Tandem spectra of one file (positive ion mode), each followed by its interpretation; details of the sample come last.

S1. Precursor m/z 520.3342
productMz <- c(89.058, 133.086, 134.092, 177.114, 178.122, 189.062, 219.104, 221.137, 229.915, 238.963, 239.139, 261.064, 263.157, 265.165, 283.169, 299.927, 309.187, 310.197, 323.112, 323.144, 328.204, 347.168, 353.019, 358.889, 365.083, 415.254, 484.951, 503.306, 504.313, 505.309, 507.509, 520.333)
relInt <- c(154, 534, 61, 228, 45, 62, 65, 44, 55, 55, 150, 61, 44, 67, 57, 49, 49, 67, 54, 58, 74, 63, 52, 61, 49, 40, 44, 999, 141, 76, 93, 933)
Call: Ion formula C22H50NO12+; adduct and structure open. RT = 176 s.
Peak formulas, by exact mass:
- 520.333 C22H50NO12+ precursor
- 503.306 C22H47O12+
- 415.254 C18H39O10+
- 283.169 C19H23O2+
- 265.165 C12H25O6+
- 221.137 C10H21O5+
- 178.122 C11H16NO+
- 177.114 C11H15NO+•
- 133.086 C6H13O3+

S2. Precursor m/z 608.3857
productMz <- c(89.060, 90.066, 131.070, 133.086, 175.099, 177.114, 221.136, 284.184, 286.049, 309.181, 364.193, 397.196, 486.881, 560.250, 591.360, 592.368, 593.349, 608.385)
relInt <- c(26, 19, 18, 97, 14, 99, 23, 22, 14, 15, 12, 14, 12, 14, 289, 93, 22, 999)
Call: Ion formula C26H58NO14+; adduct and structure open. RT = 187 s.
Peak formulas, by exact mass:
- 608.385 C26H58NO14+ precursor
- 591.360 C26H55O14+
- 284.184 C15H26NO4+
- 177.114 C11H15NO+•
- 133.086 C6H13O3+
- 131.070 C6H11O3+
- 89.060 C4H9O2+

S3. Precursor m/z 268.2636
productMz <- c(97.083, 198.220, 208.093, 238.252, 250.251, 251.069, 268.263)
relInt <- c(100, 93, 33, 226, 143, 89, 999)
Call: Ion formula C17H34NO+; adduct and structure open. RT = 313 s.
Peak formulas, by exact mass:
- 268.263 C17H34NO+ precursor
- 250.251 C17H32N+
- 238.252 C16H32N+
- 198.220 C13H28N+
Structure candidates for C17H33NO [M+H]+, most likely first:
- CCCCCCCCC1OCN2CC(CC)CCC12 6%
- CCCCCCCCCCC1OCN2CCCCC12 5%
- not listed 89%

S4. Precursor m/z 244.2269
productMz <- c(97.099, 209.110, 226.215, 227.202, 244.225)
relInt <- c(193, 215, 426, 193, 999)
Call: Ion C14H30NO2+, likely [M+H]+ of C14H29NO2; structure open. RT = 323 s.
Peak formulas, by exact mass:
- 244.225 C14H30NO2+ precursor
- 227.202 C14H27O2+
- 226.215 C14H28NO+
Structure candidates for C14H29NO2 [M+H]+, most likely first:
- N-(10-hydroxy-10-methylundecyl)acetamide, CC(=O)NCCCCCCCCCC(C)(C)O 42%
- not listed 58%

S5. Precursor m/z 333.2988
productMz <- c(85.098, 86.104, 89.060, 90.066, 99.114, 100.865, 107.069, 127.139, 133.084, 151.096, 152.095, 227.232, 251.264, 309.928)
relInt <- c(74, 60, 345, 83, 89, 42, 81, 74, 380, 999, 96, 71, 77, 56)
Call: Ion C19H41O4+, likely [M+H]+ of C19H40O4; structure open. RT = 418 s.
Peak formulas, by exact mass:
- 151.096 C6H15O4+
- 107.069 C4H11O3+
Structure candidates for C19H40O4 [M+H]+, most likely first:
- 2-[2-(2-tridecoxyethoxy)ethoxy]ethanol, CCCCCCCCCCCCCOCCOCCOCCO 51%
- 2-[2-[2-(11-methyldodecoxy)ethoxy]ethoxy]ethanol, CC(C)CCCCCCCCCCOCCOCCOCCO 5%
- not listed 44%

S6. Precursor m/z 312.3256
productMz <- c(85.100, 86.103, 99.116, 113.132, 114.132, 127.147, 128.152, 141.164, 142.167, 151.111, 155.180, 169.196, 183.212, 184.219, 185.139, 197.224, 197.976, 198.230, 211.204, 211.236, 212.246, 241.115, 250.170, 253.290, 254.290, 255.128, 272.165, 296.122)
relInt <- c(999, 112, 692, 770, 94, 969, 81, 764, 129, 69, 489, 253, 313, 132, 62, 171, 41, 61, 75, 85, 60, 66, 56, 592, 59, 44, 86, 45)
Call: Ion formula C20H42NO+; adduct and structure open. RT = 507 s.
Peak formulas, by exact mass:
- 253.290 C18H37+
- 211.204 C14H27O+
- 183.212 C13H27+
- 169.196 C12H25+
- 155.180 C11H23+
- 141.164 C10H21+
- 127.147 C9H19+
- 113.132 C8H17+
- 99.116 C7H15+
- 85.100 C6H13+

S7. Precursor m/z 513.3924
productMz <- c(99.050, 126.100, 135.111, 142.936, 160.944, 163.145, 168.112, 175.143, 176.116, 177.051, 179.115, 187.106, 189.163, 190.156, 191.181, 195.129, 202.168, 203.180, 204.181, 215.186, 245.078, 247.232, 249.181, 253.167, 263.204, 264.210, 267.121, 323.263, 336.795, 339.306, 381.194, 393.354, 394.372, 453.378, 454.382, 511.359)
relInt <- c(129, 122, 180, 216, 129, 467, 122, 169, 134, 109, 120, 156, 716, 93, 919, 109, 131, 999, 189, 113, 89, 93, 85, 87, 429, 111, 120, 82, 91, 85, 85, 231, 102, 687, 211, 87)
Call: Unassigned. RT = 527 s

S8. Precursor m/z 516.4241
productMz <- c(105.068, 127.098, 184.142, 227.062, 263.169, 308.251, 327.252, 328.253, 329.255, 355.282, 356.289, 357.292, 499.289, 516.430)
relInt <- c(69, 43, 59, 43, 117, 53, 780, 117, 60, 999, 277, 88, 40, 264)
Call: Ion C29H58NO6+, likely [M+NH4]+ of C29H54O6; structure open. Likely class: Glycerolipids. RT = 540 s.
Peak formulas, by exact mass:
- 516.430 C29H58NO6+ precursor
- 355.282 C21H39O4+
- 327.252 C19H35O4+

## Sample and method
Sample origin: Homo sapiens
Acquired on: maXis
Preparation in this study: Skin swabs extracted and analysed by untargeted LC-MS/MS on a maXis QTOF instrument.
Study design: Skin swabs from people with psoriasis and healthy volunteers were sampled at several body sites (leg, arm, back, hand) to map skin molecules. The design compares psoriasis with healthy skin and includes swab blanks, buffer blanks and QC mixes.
This injection: material: skin swab; clinical group: psoriasis
Dataset: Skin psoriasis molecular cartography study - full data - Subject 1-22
